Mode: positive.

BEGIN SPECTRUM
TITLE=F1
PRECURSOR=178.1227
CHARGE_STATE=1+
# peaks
58.066,22.08 = C3H8N+
69.070,2.03 = C5H9+
88.021,6.14
91.054,48.56 = C7H7+ (loss of C4H9NO)
95.060,1.84
96.081,4.84 = C6H10N+ (loss of C5H6O)
110.071,4.70
119.049,41.43 = C8H7O+ (loss of C3H9N)
136.087,2.08
178.123,100.00 = precursor
END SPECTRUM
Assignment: The ion is C11H16NO+. (p = 1.00). Elutes at 22.0 min.
Chance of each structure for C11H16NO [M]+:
  45% trimethyl(phenacyl)azanium, C[N+](C)(C)CC(=O)c1ccccc1
  7% (4-formylphenyl)methyl-trimethylazanium, C[N+](C)(C)Cc1ccc(C=O)cc1
  4% trimethyl-(2-oxo-1-phenylethyl)azanium, C[N+](C)(C)C(C=O)c1ccccc1
  44% something else

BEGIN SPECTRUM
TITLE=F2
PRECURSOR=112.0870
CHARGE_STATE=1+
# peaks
54.034,2.92 = C3H4N+ (loss of C2H6N2)
58.066,2.45 = C3H8N+ (loss of C2H2N2)
68.050,4.71 = C4H6N+ (loss of CH4N2)
70.065,18.23 = C4H8N+ (loss of CH2N2)
71.061,12.14 = C3H7N2+ (loss of C2H3N)
83.086,2.55
85.076,7.76 = C4H9N2+ (loss of HCN)
89.002,3.40
95.061,7.90 = C5H7N2+ (loss of NH3)
112.087,100.00 = precursor
END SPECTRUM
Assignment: The ion is C5H10N3+. (p = 1.00). Elutes at 22.0 min.

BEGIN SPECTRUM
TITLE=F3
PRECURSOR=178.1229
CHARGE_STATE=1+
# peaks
50.062,2.43
58.066,26.90 = C3H8N+
91.054,54.59 = C7H7+ (loss of C4H9NO)
119.049,51.27 = C8H7O+ (loss of C3H9N)
178.123,100.00 = precursor
END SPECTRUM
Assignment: The ion is C11H16NO+. (p = 1.00). Elutes at 22.8 min.
Chance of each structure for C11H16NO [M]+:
  34% (3-formylphenyl)methyl-trimethylazanium, C[N+](C)(C)Cc1cccc(C=O)c1
  27% (2-formylphenyl)methyl-trimethylazanium, C[N+](C)(C)Cc1ccccc1C=O
  16% trimethyl(phenacyl)azanium, C[N+](C)(C)CC(=O)c1ccccc1
  4% (4-formylphenyl)methyl-trimethylazanium, C[N+](C)(C)Cc1ccc(C=O)cc1
  19% something else

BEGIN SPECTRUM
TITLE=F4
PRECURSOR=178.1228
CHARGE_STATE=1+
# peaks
58.066,22.17 = C3H8N+
59.073,2.79
91.054,53.17 = C7H7+ (loss of C4H9NO)
119.049,44.80 = C8H7O+ (loss of C3H9N)
140.972,0.74
178.123,100.00 = precursor
END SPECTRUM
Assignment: The ion is C11H16NO+. (p = 1.00). Elutes at 22.7 min.
Chance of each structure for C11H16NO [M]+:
  34% (3-formylphenyl)methyl-trimethylazanium, C[N+](C)(C)Cc1cccc(C=O)c1
  27% (2-formylphenyl)methyl-trimethylazanium, C[N+](C)(C)Cc1ccccc1C=O
  16% trimethyl(phenacyl)azanium, C[N+](C)(C)CC(=O)c1ccccc1
  4% (4-formylphenyl)methyl-trimethylazanium, C[N+](C)(C)Cc1ccc(C=O)cc1
  19% something else

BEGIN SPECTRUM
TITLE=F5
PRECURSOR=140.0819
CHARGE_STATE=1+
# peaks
56.050,6.30 = C3H6N+ (loss of C3H4N2O)
57.045,5.88 = C2H5N2+ (loss of C4H5NO)
57.935,6.26
58.029,100.00 = C2H4NO+ (loss of C4H6N2)
82.065,5.84 = C5H8N+ (loss of CH2N2O)
98.071,35.01 = C4H8N3+ (loss of C2H2O)
99.056,41.58 = C4H7N2O+ (loss of C2H3N)
116.972,14.69
122.072,18.85 = C6H8N3+ (loss of H2O)
140.082,43.14 = precursor
END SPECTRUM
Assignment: The ion is C6H10N3O+. (p = 1.00). Elutes at 22.0 min.

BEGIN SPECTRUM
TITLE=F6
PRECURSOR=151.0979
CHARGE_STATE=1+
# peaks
68.050,20.36 = C4H6N+ (loss of C3H5N3)
69.058,40.26
82.053,15.20
83.061,11.38 = C4H7N2+ (loss of C3H4N2)
109.076,11.42 = C6H9N2+ (loss of CH2N2)
110.071,55.81 = C5H8N3+ (loss of C2H3N)
111.079,100.00
123.080,7.22
124.087,12.54 = C6H10N3+ (loss of HCN)
151.098,68.31 = precursor
END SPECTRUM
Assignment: The ion is C7H11N4+. (p = 0.99). Elutes at 22.0 min.

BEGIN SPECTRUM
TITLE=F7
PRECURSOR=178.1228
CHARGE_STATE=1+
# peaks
58.066,22.07 = C3H8N+
59.073,3.13
64.931,0.59
91.054,50.44 = C7H7+ (loss of C4H9NO)
119.049,45.46 = C8H7O+ (loss of C3H9N)
178.123,100.00 = precursor
END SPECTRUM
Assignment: The ion is C11H16NO+. Class: Benzene and substituted derivatives. (p = 1.00). Elutes at 22.5 min.
Chance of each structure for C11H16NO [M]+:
  34% (3-formylphenyl)methyl-trimethylazanium, C[N+](C)(C)Cc1cccc(C=O)c1
  27% (2-formylphenyl)methyl-trimethylazanium, C[N+](C)(C)Cc1ccccc1C=O
  16% trimethyl(phenacyl)azanium, C[N+](C)(C)CC(=O)c1ccccc1
  4% (4-formylphenyl)methyl-trimethylazanium, C[N+](C)(C)Cc1ccc(C=O)cc1
  19% something else

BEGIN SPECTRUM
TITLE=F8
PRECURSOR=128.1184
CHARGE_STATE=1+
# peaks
58.066,16.50 = C3H8N+ (loss of C3H6N2)
59.061,4.63 = C2H7N2+ (loss of C4H7N)
70.065,52.88 = C4H8N+ (loss of C2H6N2)
85.040,4.75
85.076,22.89 = C4H9N2+ (loss of C2H5N)
86.060,16.99
86.072,3.74
100.087,3.46
111.092,100.00 = C6H11N2+ (loss of NH3)
128.118,14.01 = precursor
END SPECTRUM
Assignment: The ion is C6H14N3+. (p = 1.00). Elutes at 22.1 min.
Chance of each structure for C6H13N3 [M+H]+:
  12% (2-methyl-1,4,5,6-tetrahydropyrimidin-6-yl)methanamine, CC1=NCCC(CN)N1
  6% 3-(3-aminopropylamino)propanenitrile, N#CCCNCCCN
  82% something else

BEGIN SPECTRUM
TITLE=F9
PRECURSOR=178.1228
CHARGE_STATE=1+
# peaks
58.066,20.90 = C3H8N+
59.073,2.50
91.054,45.41 = C7H7+ (loss of C4H9NO)
111.996,0.55
119.049,42.72 = C8H7O+ (loss of C3H9N)
178.123,100.00 = precursor
END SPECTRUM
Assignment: The ion is C11H16NO+. (p = 1.00). Elutes at 22.4 min.
Chance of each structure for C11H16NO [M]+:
  34% (3-formylphenyl)methyl-trimethylazanium, C[N+](C)(C)Cc1cccc(C=O)c1
  27% (2-formylphenyl)methyl-trimethylazanium, C[N+](C)(C)Cc1ccccc1C=O
  16% trimethyl(phenacyl)azanium, C[N+](C)(C)CC(=O)c1ccccc1
  4% (4-formylphenyl)methyl-trimethylazanium, C[N+](C)(C)Cc1ccc(C=O)cc1
  19% something else

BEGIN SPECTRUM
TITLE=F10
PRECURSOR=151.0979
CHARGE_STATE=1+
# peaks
68.050,28.96 = C4H6N+ (loss of C3H5N3)
69.045,14.51 = C3H5N2+ (loss of C4H6N2)
69.058,45.73
82.053,17.29
83.061,13.54 = C4H7N2+ (loss of C3H4N2)
87.004,14.79
109.076,12.36 = C6H9N2+ (loss of CH2N2)
110.072,52.34 = C5H8N3+ (loss of C2H3N)
111.079,100.00
151.098,57.96 = precursor
END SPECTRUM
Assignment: The ion is C7H11N4+. (p = 0.99). Elutes at 21.9 min.

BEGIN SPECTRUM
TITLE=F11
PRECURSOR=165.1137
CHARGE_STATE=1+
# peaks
66.034,8.52 = C4H4N+ (loss of C4H9N3)
83.061,82.47 = C4H7N2+ (loss of C4H6N2)
107.061,4.55 = C6H7N2+ (loss of C2H6N2)
124.087,5.81 = C6H10N3+ (loss of C2H3N)
128.905,3.81
137.018,3.67
148.087,36.89 = C8H10N3+ (loss of NH3)
165.114,100.00 = precursor
END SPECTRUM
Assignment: The ion is C8H13N4+. (p = 1.00). Elutes at 22.7 min.

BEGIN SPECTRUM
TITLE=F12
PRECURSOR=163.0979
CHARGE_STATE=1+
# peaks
54.034,100.00 = C3H4N+
81.045,80.62 = C4H5N2+ (loss of C4H6N2)
82.053,60.79
95.060,16.85 = C5H7N2+ (loss of C3H4N2)
122.072,57.81 = C6H8N3+ (loss of C2H3N)
123.079,48.17 = C6H9N3+•
136.087,16.91 = C7H10N3+ (loss of HCN)
140.082,16.82
146.072,6.66 = C8H8N3+ (loss of NH3)
163.098,92.24 = precursor
END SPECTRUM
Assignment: The ion is C8H11N4+. (p = 1.00). Elutes at 22.0 min.

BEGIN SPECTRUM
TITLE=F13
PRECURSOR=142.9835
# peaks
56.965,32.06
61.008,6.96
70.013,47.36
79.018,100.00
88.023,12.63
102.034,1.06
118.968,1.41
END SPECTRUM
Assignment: Unassigned. Elutes at 22.8 min.

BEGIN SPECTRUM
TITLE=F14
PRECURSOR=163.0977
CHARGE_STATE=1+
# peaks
54.034,100.00 = C3H4N+
57.888,4.29
77.054,5.19
81.045,51.03 = C4H5N2+ (loss of C4H6N2)
82.053,53.12
95.061,19.47 = C5H7N2+ (loss of C3H4N2)
122.072,34.59 = C6H8N3+ (loss of C2H3N)
123.079,28.20 = C6H9N3+•
136.087,6.83 = C7H10N3+ (loss of HCN)
163.098,61.91 = precursor
END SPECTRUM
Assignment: The ion is C8H11N4+. (p = 1.00). Elutes at 22.2 min.

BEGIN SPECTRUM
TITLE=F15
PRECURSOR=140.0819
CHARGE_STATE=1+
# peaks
56.050,5.92 = C3H6N+ (loss of C3H4N2O)
57.045,8.94 = C2H5N2+ (loss of C4H5NO)
58.029,100.00 = C2H4NO+ (loss of C4H6N2)
81.045,4.96 = C4H5N2+ (loss of C2H5NO)
98.072,28.71 = C4H8N3+ (loss of C2H2O)
99.056,27.12 = C4H7N2O+ (loss of C2H3N)
99.092,4.36
116.972,6.67
122.072,10.84 = C6H8N3+ (loss of H2O)
140.082,29.61 = precursor
END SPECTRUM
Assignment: The ion is C6H10N3O+. (p = 1.00). Elutes at 22.2 min.

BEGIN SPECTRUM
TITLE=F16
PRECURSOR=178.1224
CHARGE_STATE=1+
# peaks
58.066,18.74 = C3H8N+
88.022,4.99
91.054,47.41 = C7H7+ (loss of C4H9NO)
108.896,3.30
110.071,3.21
119.049,49.02 = C8H7O+ (loss of C3H9N)
136.087,4.40
137.082,4.30
178.122,100.00 = precursor
END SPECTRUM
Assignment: The ion is C11H16NO+. (p = 1.00). Elutes at 22.1 min.
Chance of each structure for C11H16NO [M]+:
  45% trimethyl(phenacyl)azanium, C[N+](C)(C)CC(=O)c1ccccc1
  7% (4-formylphenyl)methyl-trimethylazanium, C[N+](C)(C)Cc1ccc(C=O)cc1
  4% trimethyl-(2-oxo-1-phenylethyl)azanium, C[N+](C)(C)C(C=O)c1ccccc1
  44% something else

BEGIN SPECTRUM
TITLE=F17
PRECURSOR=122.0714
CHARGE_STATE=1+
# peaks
54.034,8.02 = C3H4N+ (loss of C3H4N2)
81.045,27.37 = C4H5N2+ (loss of C2H3N)
82.053,6.09
95.060,6.60 = C5H7N2+ (loss of HCN)
96.949,3.55
107.072,3.60
122.072,100.00 = precursor
END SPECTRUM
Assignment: The ion is C6H8N3+. (p = 1.00). Elutes at 21.9 min.

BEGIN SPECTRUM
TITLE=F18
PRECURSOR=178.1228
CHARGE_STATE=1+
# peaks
58.066,16.36 = C3H8N+
87.929,2.30
91.055,45.58 = C7H7+ (loss of C4H9NO)
119.049,37.26 = C8H7O+ (loss of C3H9N)
143.910,2.21
154.074,2.61
178.123,100.00 = precursor
END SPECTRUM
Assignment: The ion is C11H16NO+. (p = 1.00). Elutes at 23.0 min.
Chance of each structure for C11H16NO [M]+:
  34% (3-formylphenyl)methyl-trimethylazanium, C[N+](C)(C)Cc1cccc(C=O)c1
  27% (2-formylphenyl)methyl-trimethylazanium, C[N+](C)(C)Cc1ccccc1C=O
  16% trimethyl(phenacyl)azanium, C[N+](C)(C)CC(=O)c1ccccc1
  4% (4-formylphenyl)methyl-trimethylazanium, C[N+](C)(C)Cc1ccc(C=O)cc1
  19% something else

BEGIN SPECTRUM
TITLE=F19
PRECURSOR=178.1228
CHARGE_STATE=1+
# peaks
56.007,0.51
58.066,21.80 = C3H8N+
59.073,2.53
88.022,0.80
91.054,47.09 = C7H7+ (loss of C4H9NO)
119.049,46.66 = C8H7O+ (loss of C3H9N)
136.087,1.03
137.083,0.95
178.123,100.00 = precursor
END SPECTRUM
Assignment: The ion is C11H16NO+. (p = 1.00). Elutes at 22.3 min.
Chance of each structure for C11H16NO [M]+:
  34% (3-formylphenyl)methyl-trimethylazanium, C[N+](C)(C)Cc1cccc(C=O)c1
  27% (2-formylphenyl)methyl-trimethylazanium, C[N+](C)(C)Cc1ccccc1C=O
  16% trimethyl(phenacyl)azanium, C[N+](C)(C)CC(=O)c1ccccc1
  4% (4-formylphenyl)methyl-trimethylazanium, C[N+](C)(C)Cc1ccc(C=O)cc1
  19% something else

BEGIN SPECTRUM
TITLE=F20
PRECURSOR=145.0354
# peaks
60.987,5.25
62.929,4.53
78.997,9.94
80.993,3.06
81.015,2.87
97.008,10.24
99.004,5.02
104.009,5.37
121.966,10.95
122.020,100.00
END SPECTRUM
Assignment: No annotation. Elutes at 23.2 min.

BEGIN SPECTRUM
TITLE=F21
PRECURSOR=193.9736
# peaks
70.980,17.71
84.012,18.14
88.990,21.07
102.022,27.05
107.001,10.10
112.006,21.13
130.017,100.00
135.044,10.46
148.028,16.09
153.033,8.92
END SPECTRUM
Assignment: No confident match or formula. Elutes at 22.8 min.

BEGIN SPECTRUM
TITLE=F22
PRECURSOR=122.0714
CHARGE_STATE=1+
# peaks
51.904,2.64
54.034,16.78 = C3H4N+ (loss of C3H4N2)
57.913,3.52
68.050,7.59 = C4H6N+ (loss of C2H2N2)
81.045,33.15 = C4H5N2+ (loss of C2H3N)
82.053,17.30
95.061,29.61 = C5H7N2+ (loss of HCN)
122.072,100.00 = precursor
END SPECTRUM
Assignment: The ion is C6H8N3+. (p = 1.00). Elutes at 22.1 min.

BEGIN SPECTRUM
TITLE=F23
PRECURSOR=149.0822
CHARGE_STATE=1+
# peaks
67.029,100.00 = C3H3N2+ (loss of C4H6N2)
68.050,14.40 = C4H6N+ (loss of C3H3N3)
81.045,6.89 = C4H5N2+ (loss of C3H4N2)
95.061,2.70
107.061,10.49 = C6H7N2+ (loss of CH2N2)
108.068,81.84 = C6H8N2+•
121.029,1.92
122.072,18.37 = C6H8N3+ (loss of HCN)
140.082,6.38
149.082,46.39 = precursor
END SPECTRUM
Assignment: The ion is C7H9N4+. (p = 1.00). Elutes at 22.0 min.

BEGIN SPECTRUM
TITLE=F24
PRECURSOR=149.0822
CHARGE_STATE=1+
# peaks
67.029,100.00 = C3H3N2+ (loss of C4H6N2)
68.050,18.15 = C4H6N+ (loss of C3H3N3)
81.045,6.32 = C4H5N2+ (loss of C3H4N2)
95.061,3.20
107.060,8.10 = C6H7N2+ (loss of CH2N2)
108.056,9.60 = C5H6N3+ (loss of C2H3N)
108.068,76.56 = C6H8N2+•
122.071,19.29 = C6H8N3+ (loss of HCN)
140.082,6.04
149.082,39.94 = precursor
END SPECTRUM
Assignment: The ion is C7H9N4+. (p = 1.00). Elutes at 22.1 min.

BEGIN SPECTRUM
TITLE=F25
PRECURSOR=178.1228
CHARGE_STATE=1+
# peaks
53.995,1.96
58.066,20.50 = C3H8N+
68.891,2.07
85.993,3.06
91.054,45.87 = C7H7+ (loss of C4H9NO)
119.049,39.06 = C8H7O+ (loss of C3H9N)
178.123,100.00 = precursor
END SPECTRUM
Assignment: The ion is C11H16NO+. (p = 1.00). Elutes at 23.1 min.
Chance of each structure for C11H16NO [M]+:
  34% (3-formylphenyl)methyl-trimethylazanium, C[N+](C)(C)Cc1cccc(C=O)c1
  27% (2-formylphenyl)methyl-trimethylazanium, C[N+](C)(C)Cc1ccccc1C=O
  16% trimethyl(phenacyl)azanium, C[N+](C)(C)CC(=O)c1ccccc1
  4% (4-formylphenyl)methyl-trimethylazanium, C[N+](C)(C)Cc1ccc(C=O)cc1
  19% something else

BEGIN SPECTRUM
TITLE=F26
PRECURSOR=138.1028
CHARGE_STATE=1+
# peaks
56.014,28.52
56.050,26.59 = C3H6N+ (loss of C4H6N2)
70.065,10.90 = C4H8N+ (loss of C3H4N2)
80.050,11.10 = C5H6N+ (loss of C2H6N2)
83.061,15.11 = C4H7N2+ (loss of C3H5N)
95.060,19.90 = C5H7N2+ (loss of C2H5N)
97.040,19.48
97.076,40.65 = C5H9N2+ (loss of C2H3N)
121.076,28.47 = C7H9N2+ (loss of NH3)
138.103,100.00 = precursor
END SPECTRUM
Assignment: The ion is C7H12N3+. (p = 1.00). Elutes at 22.1 min.

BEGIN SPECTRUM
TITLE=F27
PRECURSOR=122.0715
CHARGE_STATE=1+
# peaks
54.034,3.72 = C3H4N+ (loss of C3H4N2)
54.982,3.89
68.050,4.62 = C4H6N+ (loss of C2H2N2)
81.045,19.57 = C4H5N2+ (loss of C2H3N)
82.053,5.52
95.061,17.82 = C5H7N2+ (loss of HCN)
105.045,4.05 = C6H5N2+ (loss of NH3)
122.072,100.00 = precursor
END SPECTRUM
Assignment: The ion is C6H8N3+. (p = 1.00). Elutes at 22.2 min.

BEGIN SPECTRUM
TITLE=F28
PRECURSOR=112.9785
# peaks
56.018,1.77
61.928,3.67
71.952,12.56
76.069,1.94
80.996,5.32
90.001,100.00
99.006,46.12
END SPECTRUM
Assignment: Unknown. Elutes at 22.8 min.

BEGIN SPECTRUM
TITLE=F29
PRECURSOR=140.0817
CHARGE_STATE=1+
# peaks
56.050,2.44
57.045,5.23 = C2H5N2+ (loss of C4H5NO)
57.935,2.32
58.029,100.00 = C2H4NO+ (loss of C4H6N2)
81.045,2.22
98.072,22.95 = C4H8N3+ (loss of C2H2O)
99.056,26.34 = C4H7N2O+ (loss of C2H3N)
116.972,6.95
122.071,14.71 = C6H8N3+ (loss of H2O)
140.082,25.49 = precursor
END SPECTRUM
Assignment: The ion is C6H10N3O+. (p = 1.00). Elutes at 21.9 min.

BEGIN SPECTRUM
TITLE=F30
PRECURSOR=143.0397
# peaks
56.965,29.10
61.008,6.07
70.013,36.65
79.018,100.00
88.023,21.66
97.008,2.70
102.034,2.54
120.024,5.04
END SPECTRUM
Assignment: Unknown. Elutes at 23.1 min.

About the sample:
Species: Camellia sinensis
Mass spectrometer: Thermo Q-Exactive Focus
Treatment: Liubao tea
Time: 4 years storage
Material: dark tea leaves
Factory: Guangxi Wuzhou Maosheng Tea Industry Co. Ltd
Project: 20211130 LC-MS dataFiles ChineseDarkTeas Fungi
Keywords: Chinese dark teas, fungi
